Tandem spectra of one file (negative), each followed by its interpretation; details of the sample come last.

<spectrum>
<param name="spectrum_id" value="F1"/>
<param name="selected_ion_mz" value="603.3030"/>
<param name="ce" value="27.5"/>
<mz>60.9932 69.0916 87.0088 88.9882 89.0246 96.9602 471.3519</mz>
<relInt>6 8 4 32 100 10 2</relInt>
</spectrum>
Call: Not annotated.

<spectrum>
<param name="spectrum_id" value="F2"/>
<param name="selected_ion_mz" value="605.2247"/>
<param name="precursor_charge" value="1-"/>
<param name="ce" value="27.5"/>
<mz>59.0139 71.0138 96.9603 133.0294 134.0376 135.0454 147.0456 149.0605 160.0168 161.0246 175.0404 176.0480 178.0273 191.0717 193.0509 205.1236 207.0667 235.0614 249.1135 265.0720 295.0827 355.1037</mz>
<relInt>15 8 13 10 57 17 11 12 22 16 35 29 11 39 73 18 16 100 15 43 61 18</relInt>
<ann>"C2H3O2-" "C3H3O2-" "" "C8H5O2-" "C8H6O2-•" "C8H7O2-" "C9H7O2-" "C9H9O2-" "" "C9H5O3-" "C10H7O3-" "C10H8O3-•" "C9H6O4-•" "C11H11O3-" "C10H9O4-" "C13H17O2-" "C11H11O4-" "C12H11O5-" "C14H17O4-" "C13H13O6-" "C14H15O7-" "C16H19O9-"</ann>
</spectrum>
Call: Likely formula C30H38O13 ([M-H]-, ion C30H37O13-).

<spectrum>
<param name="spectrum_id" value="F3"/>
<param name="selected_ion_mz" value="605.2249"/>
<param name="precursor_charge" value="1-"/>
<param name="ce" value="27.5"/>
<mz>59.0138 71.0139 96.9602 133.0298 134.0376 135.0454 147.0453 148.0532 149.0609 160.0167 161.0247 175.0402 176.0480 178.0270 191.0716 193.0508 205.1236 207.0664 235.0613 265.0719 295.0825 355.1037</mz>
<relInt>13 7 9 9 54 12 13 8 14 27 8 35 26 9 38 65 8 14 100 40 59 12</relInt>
<ann>"C2H3O2-" "C3H3O2-" "" "C8H5O2-" "C8H6O2-•" "C8H7O2-" "C9H7O2-" "" "C9H9O2-" "" "C9H5O3-" "C10H7O3-" "C10H8O3-•" "" "C11H11O3-" "C10H9O4-" "C13H17O2-" "C11H11O4-" "C12H11O5-" "C13H13O6-" "C14H15O7-" "C16H19O9-"</ann>
</spectrum>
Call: Likely formula C30H38O13 ([M-H]-, ion C30H37O13-).

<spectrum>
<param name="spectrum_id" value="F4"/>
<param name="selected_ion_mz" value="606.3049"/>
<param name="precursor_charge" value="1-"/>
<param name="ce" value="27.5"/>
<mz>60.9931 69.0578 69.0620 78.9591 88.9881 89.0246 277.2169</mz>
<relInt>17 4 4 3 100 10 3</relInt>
<ann>"CHO3-" "" "" "" "C2HO4-" "C3H5O3-" ""</ann>
</spectrum>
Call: C28H49NO11P- fits the precursor and fragments; [M-H]- of C28H50NO11P. Structure not assigned.

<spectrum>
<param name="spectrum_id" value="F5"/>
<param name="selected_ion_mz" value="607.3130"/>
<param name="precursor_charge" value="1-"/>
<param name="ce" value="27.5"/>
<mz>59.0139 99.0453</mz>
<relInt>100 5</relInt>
<ann>"C2H3O2-" "C5H7O2-"</ann>
</spectrum>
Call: Composition C32H47O11-; not identified further.

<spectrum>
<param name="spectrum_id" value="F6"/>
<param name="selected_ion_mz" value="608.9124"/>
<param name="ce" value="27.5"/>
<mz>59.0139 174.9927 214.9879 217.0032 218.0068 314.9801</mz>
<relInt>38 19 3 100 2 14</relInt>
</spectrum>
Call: Unknown.

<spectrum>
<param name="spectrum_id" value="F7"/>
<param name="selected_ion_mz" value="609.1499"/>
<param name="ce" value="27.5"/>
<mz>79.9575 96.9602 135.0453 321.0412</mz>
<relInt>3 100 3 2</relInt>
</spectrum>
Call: Not annotated.

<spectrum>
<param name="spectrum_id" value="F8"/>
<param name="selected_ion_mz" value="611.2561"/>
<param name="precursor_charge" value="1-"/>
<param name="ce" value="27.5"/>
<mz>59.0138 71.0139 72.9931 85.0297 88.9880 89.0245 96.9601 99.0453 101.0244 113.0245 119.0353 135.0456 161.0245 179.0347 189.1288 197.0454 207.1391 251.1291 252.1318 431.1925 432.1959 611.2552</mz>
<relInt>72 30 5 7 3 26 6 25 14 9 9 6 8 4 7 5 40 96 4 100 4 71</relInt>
<ann>"C2H3O2-" "C3H3O2-" "C2HO3-" "C4H5O2-" "" "C3H5O3-" "" "C5H7O2-" "C4H5O3-" "C5H5O3-" "C4H7O4-" "C8H7O2-" "C9H5O3-" "" "C13H17O-" "C9H9O5-" "C13H19O2-" "C14H19O4-" "" "C20H31O10-" "" "C26H43O16- (precursor)"</ann>
</spectrum>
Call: Likely formula C26H44O16 ([M-H]-, ion C26H43O16-).

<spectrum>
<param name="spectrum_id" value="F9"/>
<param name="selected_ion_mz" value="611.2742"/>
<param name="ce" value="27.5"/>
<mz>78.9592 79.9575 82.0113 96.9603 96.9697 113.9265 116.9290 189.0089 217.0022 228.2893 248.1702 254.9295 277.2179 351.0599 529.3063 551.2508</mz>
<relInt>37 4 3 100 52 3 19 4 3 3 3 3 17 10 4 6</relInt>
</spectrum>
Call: No annotation.

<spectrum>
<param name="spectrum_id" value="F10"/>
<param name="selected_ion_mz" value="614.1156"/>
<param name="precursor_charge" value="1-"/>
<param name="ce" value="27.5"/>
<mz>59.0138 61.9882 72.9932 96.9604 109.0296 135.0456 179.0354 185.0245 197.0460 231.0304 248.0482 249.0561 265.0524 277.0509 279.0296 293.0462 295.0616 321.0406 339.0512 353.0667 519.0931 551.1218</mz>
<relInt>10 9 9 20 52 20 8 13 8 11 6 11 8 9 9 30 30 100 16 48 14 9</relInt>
<ann>"C2H3O2-" "" "C2HO3-" "" "C6H5O2-" "C8H7O2-" "C9H7O4-" "" "C9H9O5-" "C12H7O5-" "" "C16H9O3-" "" "C17H9O4-" "" "C17H9O5-" "C17H11O5-" "" "C18H11O7-" "C19H13O7-" "C27H19O11- (CH5NO4 lost)" ""</ann>
</spectrum>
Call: Best formula C28H25NO15 as [M-H]-; not identified further.

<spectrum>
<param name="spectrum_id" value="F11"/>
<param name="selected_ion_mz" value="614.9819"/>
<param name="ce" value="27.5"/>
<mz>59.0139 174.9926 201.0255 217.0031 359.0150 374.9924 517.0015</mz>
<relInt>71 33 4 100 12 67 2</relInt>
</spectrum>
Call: No annotation.

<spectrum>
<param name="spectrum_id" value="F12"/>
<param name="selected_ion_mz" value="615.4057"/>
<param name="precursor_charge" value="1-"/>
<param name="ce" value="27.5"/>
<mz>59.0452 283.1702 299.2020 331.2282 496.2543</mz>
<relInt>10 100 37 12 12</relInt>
<ann>"" "C19H23O2-" "C20H27O2-" "C21H31O3-" ""</ann>
</spectrum>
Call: Composition C40H55O5-; not identified further.

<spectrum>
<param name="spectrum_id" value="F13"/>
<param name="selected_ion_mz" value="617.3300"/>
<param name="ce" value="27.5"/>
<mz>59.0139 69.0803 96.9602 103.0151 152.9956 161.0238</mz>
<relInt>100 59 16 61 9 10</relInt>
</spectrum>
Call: Unknown.

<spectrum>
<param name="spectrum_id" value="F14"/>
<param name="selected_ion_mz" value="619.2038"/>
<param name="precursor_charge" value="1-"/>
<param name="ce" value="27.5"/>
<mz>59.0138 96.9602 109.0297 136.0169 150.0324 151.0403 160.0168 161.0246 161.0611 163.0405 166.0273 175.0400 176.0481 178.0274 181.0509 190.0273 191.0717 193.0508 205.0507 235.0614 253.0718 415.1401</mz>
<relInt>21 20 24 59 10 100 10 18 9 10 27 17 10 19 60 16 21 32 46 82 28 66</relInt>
<ann>"C2H3O2-" "" "C6H5O2-" "C7H4O3-•" "" "C8H7O3-" "" "C9H5O3-" "C10H9O2-" "C9H7O3-" "C8H6O4-•" "C10H7O3-" "C10H8O3-•" "C9H6O4-•" "C9H9O4-" "C10H6O4-•" "C11H11O3-" "C10H9O4-" "C11H9O4-" "C12H11O5-" "C12H13O6-" "C22H23O8-"</ann>
</spectrum>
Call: Ion formula probably C30H35O14-.

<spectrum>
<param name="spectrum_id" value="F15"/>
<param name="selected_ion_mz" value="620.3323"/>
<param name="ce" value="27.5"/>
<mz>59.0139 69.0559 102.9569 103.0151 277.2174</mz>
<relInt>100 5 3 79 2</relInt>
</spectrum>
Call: Not annotated.

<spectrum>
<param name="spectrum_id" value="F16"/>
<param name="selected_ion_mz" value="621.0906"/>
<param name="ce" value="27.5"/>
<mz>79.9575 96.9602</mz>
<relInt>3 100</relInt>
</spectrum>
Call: Unknown.

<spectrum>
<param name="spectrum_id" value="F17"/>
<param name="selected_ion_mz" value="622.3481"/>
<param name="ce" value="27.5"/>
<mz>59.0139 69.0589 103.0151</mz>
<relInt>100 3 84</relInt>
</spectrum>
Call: Unassigned.

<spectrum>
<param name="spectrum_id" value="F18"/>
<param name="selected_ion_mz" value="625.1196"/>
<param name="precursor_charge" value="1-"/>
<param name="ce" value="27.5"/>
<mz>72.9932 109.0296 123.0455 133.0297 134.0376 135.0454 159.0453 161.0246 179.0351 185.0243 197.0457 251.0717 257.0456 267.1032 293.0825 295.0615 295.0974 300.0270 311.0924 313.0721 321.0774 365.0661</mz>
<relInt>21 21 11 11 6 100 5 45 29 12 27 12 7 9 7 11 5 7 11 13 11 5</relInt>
<ann>"C2HO3-" "C6H5O2-" "C7H7O2-" "C8H5O2-" "" "C8H7O2-" "C10H7O2-" "C9H5O3-" "C9H7O4-" "" "C9H9O5-" "C16H11O3-" "C14H9O5-" "C17H15O3-" "C18H13O4-" "C17H11O5-" "C18H15O4-" "" "C18H15O5-" "C17H13O6-" "C19H13O5-" "C20H13O7-"</ann>
</spectrum>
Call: Likely formula C30H26O15 ([M-H]-, ion C30H25O15-).

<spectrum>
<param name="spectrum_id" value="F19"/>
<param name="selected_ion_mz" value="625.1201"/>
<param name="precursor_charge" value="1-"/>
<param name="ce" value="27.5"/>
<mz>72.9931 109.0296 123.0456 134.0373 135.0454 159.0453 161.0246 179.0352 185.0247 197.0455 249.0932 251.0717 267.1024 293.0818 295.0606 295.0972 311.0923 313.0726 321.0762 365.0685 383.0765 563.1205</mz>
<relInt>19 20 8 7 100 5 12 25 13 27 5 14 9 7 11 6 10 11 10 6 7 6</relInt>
<ann>"C2HO3-" "C6H5O2-" "C7H7O2-" "" "C8H7O2-" "C10H7O2-" "C9H5O3-" "C9H7O4-" "" "C9H9O5-" "C17H13O2-" "C16H11O3-" "C17H15O3-" "C18H13O4-" "C17H11O5-" "C18H15O4-" "C18H15O5-" "C17H13O6-" "C19H13O5-" "" "C20H15O8-" "C29H23O12- (CH2O3 lost)"</ann>
</spectrum>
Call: Likely formula C30H26O15 ([M-H]-, ion C30H25O15-).

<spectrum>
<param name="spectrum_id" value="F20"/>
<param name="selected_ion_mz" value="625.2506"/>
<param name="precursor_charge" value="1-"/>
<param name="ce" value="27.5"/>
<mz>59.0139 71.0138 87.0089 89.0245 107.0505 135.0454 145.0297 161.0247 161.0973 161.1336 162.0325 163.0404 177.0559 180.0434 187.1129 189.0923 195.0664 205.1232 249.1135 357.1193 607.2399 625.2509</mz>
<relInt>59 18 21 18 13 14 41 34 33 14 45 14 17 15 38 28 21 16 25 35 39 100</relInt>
<ann>"C2H3O2-" "C3H3O2-" "C3H3O3-" "C3H5O3-" "C7H7O-" "C8H7O2-" "C9H5O2-" "C9H5O3-" "C11H13O-" "C12H17-" "C9H6O3-•" "C9H7O3-" "C10H9O3-" "C9H8O4-•" "C13H15O-" "C12H13O2-" "C10H11O4-" "C13H17O2-" "C14H17O4-" "C16H21O9-" "C30H39O13- (H2O lost)" "C30H41O14- (precursor)"</ann>
</spectrum>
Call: Composition C30H41O14-; not identified further.
